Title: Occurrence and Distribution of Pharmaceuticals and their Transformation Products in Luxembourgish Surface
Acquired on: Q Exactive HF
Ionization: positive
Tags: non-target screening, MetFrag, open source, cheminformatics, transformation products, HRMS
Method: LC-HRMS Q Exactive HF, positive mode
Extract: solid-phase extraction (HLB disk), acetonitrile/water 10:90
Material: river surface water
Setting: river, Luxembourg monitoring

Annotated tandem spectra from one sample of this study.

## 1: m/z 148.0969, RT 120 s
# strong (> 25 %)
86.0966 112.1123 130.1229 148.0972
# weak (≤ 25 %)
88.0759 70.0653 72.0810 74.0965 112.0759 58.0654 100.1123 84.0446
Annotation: The ion is C6H14NO3+. Class: Carboxylic acids and derivatives.
Annotated peaks: 58.0654 C3H8N+; 70.0653 C4H8N+; 72.0810 C4H10N+; 74.0965 C4H12N+; 84.0446 C4H6NO+; 86.0966 C5H12N+; 88.0759 C4H10NO+; 112.0759 C6H10NO+; 148.0972 precursor

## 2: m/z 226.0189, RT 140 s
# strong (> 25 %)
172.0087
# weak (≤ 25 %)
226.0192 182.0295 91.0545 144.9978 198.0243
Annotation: Formula only (level 4): C8H10Cl2FNO, [M+H]+.
Annotated peaks: 91.0545 C7H7+; 144.9978 C4H8Cl2F+; 172.0087 C5H9Cl2FN+; 198.0243 C7H11Cl2FN+; 226.0192 precursor

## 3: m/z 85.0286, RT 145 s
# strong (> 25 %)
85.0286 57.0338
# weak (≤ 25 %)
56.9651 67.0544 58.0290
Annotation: The ion is C4H5O2+.
Annotated peaks: 57.0338 C3H5O+; 85.0286 precursor

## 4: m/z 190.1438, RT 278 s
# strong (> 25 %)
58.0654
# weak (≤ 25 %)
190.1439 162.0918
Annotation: The ion is C9H20NO3+.
Annotated peaks: 58.0654 C3H8N+; 190.1439 precursor
Possible structures for C9H19NO3 [M+H]+ (probability): 6-hydroxy-N-(3-hydroxypropyl)hexanamide, O=C(CCCCCO)NCCCO 0.35; not listed 0.65

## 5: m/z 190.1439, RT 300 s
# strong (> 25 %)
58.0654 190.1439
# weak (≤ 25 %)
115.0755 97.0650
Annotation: The ion is C9H20NO3+.
Annotated peaks: 58.0654 C3H8N+; 97.0650 C6H9O+; 115.0755 C6H11O2+; 190.1439 precursor
Possible structures for C9H19NO3 [M+H]+ (probability): 6-hydroxy-N-(3-hydroxypropyl)hexanamide, O=C(CCCCCO)NCCCO 0.35; not listed 0.65

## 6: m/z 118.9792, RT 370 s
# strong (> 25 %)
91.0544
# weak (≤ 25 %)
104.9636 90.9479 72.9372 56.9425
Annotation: No confident match or formula.

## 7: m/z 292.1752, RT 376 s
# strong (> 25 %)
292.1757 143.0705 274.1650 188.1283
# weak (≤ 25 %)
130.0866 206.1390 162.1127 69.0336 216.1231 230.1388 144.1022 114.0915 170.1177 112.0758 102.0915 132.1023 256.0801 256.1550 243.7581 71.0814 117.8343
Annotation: Ion C13H26NO6+, likely [M+H]+ of C13H25NO6; structure open.
Annotated peaks: 69.0336 C4H5O+; 102.0915 C5H12NO+; 112.0758 C6H10NO+; 114.0915 C6H12NO+; 130.0866 C6H12NO2+; 132.1023 C6H14NO2+; 143.0705 C7H11O3+; 144.1022 C7H14NO2+; 162.1127 C7H16NO3+; 170.1177 C9H16NO2+; 188.1283 C9H18NO3+; 206.1390 C9H20NO4+; 216.1231 C10H18NO4+; 230.1388 C11H20NO4+; 256.1550 C13H22NO4+; 274.1650 C13H24NO5+; 292.1757 precursor

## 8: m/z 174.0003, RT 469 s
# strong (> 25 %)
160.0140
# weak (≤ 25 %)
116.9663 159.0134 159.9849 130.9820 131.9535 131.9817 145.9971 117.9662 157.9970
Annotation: Unknown.

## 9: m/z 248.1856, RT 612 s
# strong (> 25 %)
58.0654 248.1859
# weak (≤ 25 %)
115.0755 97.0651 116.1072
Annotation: The ion is C12H26NO4+.
Annotated peaks: 58.0654 C3H8N+; 97.0651 C6H9O+; 115.0755 C6H11O2+; 116.1072 C6H14NO+; 248.1859 precursor

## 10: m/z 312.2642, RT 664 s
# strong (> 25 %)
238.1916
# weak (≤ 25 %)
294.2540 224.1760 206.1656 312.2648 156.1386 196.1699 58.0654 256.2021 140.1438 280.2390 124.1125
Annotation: Ion formula probably C17H34N3O2+.
Annotated peaks: 58.0654 C3H8N+; 124.1125 C8H14N+; 140.1438 C9H18N+; 156.1386 C9H18NO+; 196.1699 C12H22NO+; 224.1760 C12H22N3O+; 238.1916 C13H24N3O+; 256.2021 C13H26N3O2+; 280.2390 C16H30N3O+; 294.2540 C17H32N3O+; 312.2648 precursor

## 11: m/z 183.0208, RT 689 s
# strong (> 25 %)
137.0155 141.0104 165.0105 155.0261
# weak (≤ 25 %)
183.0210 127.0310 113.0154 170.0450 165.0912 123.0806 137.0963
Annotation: Ion C9H8ClO2+, likely [M+H]+ of C9H7ClO2; structure open.
Annotated peaks: 113.0154 C6H6Cl+; 127.0310 C7H8Cl+; 137.0155 C8H6Cl+; 141.0104 C7H6ClO+; 155.0261 C8H8ClO+; 165.0105 C9H6ClO+; 183.0210 precursor

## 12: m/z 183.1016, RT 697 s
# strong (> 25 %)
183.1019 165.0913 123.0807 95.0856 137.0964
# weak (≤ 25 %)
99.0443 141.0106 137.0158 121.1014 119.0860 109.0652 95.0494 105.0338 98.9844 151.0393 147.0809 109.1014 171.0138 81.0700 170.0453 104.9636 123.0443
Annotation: No confident match or formula.

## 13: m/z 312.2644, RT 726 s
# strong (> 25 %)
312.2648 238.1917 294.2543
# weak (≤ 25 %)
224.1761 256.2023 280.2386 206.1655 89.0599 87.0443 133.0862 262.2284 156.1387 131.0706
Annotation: Ion formula probably C17H34N3O2+.
Annotated peaks: 87.0443 C4H7O2+; 156.1387 C9H18NO+; 224.1761 C12H22N3O+; 238.1917 C13H24N3O+; 256.2023 C13H26N3O2+; 262.2284 C16H28N3+; 280.2386 C16H30N3O+; 294.2543 C17H32N3O+; 312.2648 precursor

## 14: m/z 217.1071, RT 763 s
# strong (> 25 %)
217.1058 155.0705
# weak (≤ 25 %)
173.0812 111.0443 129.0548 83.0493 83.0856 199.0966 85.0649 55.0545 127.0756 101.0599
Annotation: No confident match or formula.

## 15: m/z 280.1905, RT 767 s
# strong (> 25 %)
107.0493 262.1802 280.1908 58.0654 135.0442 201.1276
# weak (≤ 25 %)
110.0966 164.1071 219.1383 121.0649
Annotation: Ion C16H26NO3+, likely [M+H]+ of C16H25NO3; structure open.
Annotated peaks: 58.0654 C3H8N+; 107.0493 C7H7O+; 110.0966 C7H12N+; 121.0649 C8H9O+; 135.0442 C8H7O2+; 164.1071 C10H14NO+; 201.1276 C14H17O+; 219.1383 C14H19O2+; 262.1802 C16H24NO2+; 280.1908 precursor
Possible structures for C16H25NO3 [M+H]+ (probability): C[N+](C)([O-])CC(c1ccc(O)cc1)C1(O)CCCCC1 0.39; Tramadol N-Oxide, COc1cccc(C2(O)CCCCC2C[N+](C)(C)[O-])c1 0.05; not listed 0.56

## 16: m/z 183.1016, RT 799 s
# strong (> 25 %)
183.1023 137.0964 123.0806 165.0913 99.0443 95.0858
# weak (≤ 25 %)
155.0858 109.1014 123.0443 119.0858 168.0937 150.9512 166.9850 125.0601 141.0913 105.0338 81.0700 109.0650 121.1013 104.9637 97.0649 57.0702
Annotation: Unassigned.

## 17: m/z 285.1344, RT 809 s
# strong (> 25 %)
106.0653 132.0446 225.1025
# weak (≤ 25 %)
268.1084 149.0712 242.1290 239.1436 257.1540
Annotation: Ion formula probably C15H17N4O2+. Class: Benzene and substituted derivatives.
Annotated peaks: 106.0653 C7H8N+; 132.0446 C8H6NO+; 149.0712 C8H9N2O+; 225.1025 C14H13N2O+; 242.1290 C14H16N3O+; 268.1084 C15H14N3O2+
Possible structures for C15H16N4O2 [M+H]+ (probability): NC(=O)Nc1ccc(Cc2ccc(NC(N)=O)cc2)cc1 0.34; not listed 0.66

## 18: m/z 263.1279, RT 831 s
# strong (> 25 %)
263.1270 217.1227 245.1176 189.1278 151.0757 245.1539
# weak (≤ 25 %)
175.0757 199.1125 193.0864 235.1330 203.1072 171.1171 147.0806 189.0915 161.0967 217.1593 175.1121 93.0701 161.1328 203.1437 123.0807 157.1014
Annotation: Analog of Terrecyclic Acid (C=C1C(=O)CC2C3CCC(C(=O)O)C12CC3(C)C); mass difference +13.9793, +O -H2. Ion C15H19O4+, neutral C15H18O4. Treat the relationship as a lead only.
Annotated peaks: 93.0701 C7H9+; 123.0807 C8H11O+; 147.0806 C10H11O+; 151.0757 C9H11O2+; 157.1014 C12H13+; 161.0967 C11H13O+; 161.1328 C12H17+; 171.1171 C13H15+; 175.0757 C11H11O2+; 175.1121 C12H15O+; 189.0915 C12H13O2+; 189.1278 C13H17O+; 193.0864 C11H13O3+; 199.1125 C14H15O+; 203.1072 C13H15O2+; 217.1227 C14H17O2+; 235.1330 C14H19O3+; 245.1176 C15H17O3+; 263.1270 precursor

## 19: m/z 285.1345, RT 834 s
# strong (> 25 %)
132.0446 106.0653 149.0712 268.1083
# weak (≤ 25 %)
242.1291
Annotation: Ion formula probably C15H17N4O2+. Class: Benzene and substituted derivatives.
Annotated peaks: 106.0653 C7H8N+; 132.0446 C8H6NO+; 149.0712 C8H9N2O+; 242.1291 C14H16N3O+; 268.1083 C15H14N3O2+
Possible structures for C15H16N4O2 [M+H]+ (probability): NC(=O)Nc1ccc(Cc2ccc(NC(N)=O)cc2)cc1 0.34; not listed 0.66

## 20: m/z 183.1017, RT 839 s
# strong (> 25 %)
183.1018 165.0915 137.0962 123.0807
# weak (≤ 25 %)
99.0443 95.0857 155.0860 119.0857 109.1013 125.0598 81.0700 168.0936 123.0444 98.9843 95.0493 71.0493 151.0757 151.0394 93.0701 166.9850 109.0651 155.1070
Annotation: Unknown.

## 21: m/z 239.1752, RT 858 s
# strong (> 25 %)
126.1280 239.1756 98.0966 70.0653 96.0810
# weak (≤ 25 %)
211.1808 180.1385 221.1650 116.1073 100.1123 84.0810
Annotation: The ion is C13H23N2O2+.
Annotated peaks: 70.0653 C4H8N+; 84.0810 C5H10N+; 96.0810 C6H10N+; 98.0966 C6H12N+; 100.1123 C6H14N+; 116.1073 C6H14NO+; 126.1280 C8H16N+; 180.1385 C11H18NO+; 211.1808 C12H23N2O+; 221.1650 C13H21N2O+; 239.1756 precursor

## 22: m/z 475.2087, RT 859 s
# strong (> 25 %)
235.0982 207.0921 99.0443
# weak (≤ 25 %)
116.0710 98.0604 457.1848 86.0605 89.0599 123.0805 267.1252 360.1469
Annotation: Ion C25H27N6O4+, likely [M+H]+ of C25H26N6O4; structure open.
Annotated peaks: 86.0605 C4H8NO+; 98.0604 C5H8NO+; 99.0443 C5H7O2+; 116.0710 C5H10NO2+; 123.0805 C8H11O+; 207.0921 C14H11N2+; 235.0982 C14H11N4+; 267.1252 C15H15N4O+; 360.1469 C20H18N5O2+

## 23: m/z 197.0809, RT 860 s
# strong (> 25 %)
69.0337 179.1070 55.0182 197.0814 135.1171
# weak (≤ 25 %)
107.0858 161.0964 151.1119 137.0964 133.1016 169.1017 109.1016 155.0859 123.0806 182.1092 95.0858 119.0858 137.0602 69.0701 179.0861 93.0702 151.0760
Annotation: The ion is C10H13O4+.
Annotated peaks: 55.0182 C3H3O+; 69.0337 C4H5O+; 69.0701 C5H9+; 93.0702 C7H9+; 95.0858 C7H11+; 107.0858 C8H11+; 109.1016 C8H13+; 119.0858 C9H11+; 123.0806 C8H11O+; 137.0602 C8H9O2+; 151.0760 C9H11O2+; 197.0814 precursor
Possible structures for C10H12O4 [M+H]+ (probability): Cantharidin, CC12C(=O)OC(=O)C1(C)C1CCC2O1 0.23; 2-[(E)-but-2-enoyl]oxyethenyl (E)-but-2-enoate, CC=CC(=O)OC=COC(=O)C=CC 0.05; not listed 0.72

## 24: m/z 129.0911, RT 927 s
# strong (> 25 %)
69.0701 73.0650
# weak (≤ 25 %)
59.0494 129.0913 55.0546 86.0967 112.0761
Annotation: Ion C7H13O2+, likely [M+H]+ of C7H12O2; structure open.
Annotated peaks: 55.0546 C4H7+; 59.0494 C3H7O+; 69.0701 C5H9+; 73.0650 C4H9O+; 129.0913 precursor

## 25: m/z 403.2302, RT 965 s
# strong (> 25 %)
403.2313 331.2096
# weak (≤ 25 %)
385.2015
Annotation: Ion C18H36NaO8+, likely [M+Na]+ of C18H36O8; structure open. Class: Carboxylic acids and derivatives.
Annotated peaks: 331.2096 C15H32NaO6+; 403.2313 precursor
Possible structures for C18H36O8 [M+Na]+ (probability): CCC(C)COCCOCCOCCOCCOCCOCCC(=O)O 0.27; CCCCCOCCOCCOCCOCCOCCOCCC(=O)O 0.22; CC(O)COC(C)COC(C)COC(C)COC(C)COCCC(=O)O 0.05; not listed 0.46
